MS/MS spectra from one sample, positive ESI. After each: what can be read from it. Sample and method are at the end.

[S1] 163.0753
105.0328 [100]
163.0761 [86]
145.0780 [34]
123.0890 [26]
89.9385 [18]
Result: Ion formula C10H11O2+; adduct and structure open. May be an in-source fragment. Eluted at 9.3 min.

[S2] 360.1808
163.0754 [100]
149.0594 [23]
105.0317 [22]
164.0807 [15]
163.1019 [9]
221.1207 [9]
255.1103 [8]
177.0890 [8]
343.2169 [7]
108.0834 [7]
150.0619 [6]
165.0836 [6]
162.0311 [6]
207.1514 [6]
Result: Fragments: 163.0754 C10H11O2+, 149.0594 C9H9O2+. Ion formula C20H26NO5+; adduct and structure open. Eluted at 5.8 min.

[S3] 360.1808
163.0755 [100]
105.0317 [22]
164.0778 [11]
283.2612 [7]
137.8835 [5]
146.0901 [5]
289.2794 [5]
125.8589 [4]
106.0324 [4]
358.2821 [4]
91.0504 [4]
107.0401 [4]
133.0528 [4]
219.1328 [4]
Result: Ion formula C20H26NO5+; adduct and structure open. Eluted at 7.8 min.

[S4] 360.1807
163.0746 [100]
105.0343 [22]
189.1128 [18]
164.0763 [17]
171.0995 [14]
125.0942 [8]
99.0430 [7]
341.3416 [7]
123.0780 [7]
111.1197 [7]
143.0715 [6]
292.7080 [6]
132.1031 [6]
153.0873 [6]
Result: Assigned ions: 163.0746 C10H11O2+, 99.0430 C5H7O2+. Ion formula C20H26NO5+; adduct and structure open. Eluted at 4.9 min.

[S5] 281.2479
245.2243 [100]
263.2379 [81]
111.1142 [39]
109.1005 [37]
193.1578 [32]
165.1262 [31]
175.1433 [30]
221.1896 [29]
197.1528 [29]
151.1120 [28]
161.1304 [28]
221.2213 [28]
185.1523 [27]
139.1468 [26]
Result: Assigned ions: 245.2243 C18H29+, 109.1005 C8H13+. Ion formula C18H33O2+; adduct and structure open. Eluted at 7.4 min.

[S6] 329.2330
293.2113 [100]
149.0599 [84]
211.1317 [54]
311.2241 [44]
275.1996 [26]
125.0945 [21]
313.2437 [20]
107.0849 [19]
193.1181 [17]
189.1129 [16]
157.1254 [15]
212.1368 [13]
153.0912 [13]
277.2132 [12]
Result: Fragment formulas: 293.2113 C18H29O3+, 211.1317 C12H19O3+, 149.0599 C9H9O2+. Ion formula C18H33O5+; adduct and structure open. Eluted at 4.5 min.

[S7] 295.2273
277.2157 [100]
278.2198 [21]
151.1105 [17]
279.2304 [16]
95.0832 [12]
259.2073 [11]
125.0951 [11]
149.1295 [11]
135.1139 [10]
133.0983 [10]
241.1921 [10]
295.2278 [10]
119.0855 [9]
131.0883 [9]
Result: Main product ions: 277.2157 C18H29O2+, 151.1105 C10H15O+, 125.0951 C8H13O+, 119.0855 C9H11+. Ion formula C18H31O3+; adduct and structure open. Eluted at 6.3 min.

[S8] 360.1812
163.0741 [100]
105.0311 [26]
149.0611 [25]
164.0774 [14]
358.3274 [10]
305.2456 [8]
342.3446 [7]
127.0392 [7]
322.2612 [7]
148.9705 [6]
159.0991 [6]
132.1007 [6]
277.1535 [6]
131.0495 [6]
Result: Fragments: 163.0741 C10H11O2+, 127.0392 C6H7O3+. Ion formula C20H26NO5+; adduct and structure open. Eluted at 5.7 min.

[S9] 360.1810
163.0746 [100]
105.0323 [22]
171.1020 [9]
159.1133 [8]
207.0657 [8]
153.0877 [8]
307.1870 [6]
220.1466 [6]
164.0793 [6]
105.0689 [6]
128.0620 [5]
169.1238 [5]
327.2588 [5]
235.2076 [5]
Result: Fragments: 163.0746 C10H11O2+, 105.0323 C7H5O+. Ion formula C20H26NO5+; adduct and structure open. Eluted at 4.9 min.

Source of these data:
Species: Homo sapiens
Acquired on: maXis
Preparation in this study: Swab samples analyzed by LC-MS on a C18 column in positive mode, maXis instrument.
Method: C18 column, positive mode, maXis
Material: skin swab, ear
Title: Surferbiome London
Keywords: surferbiome, american gut
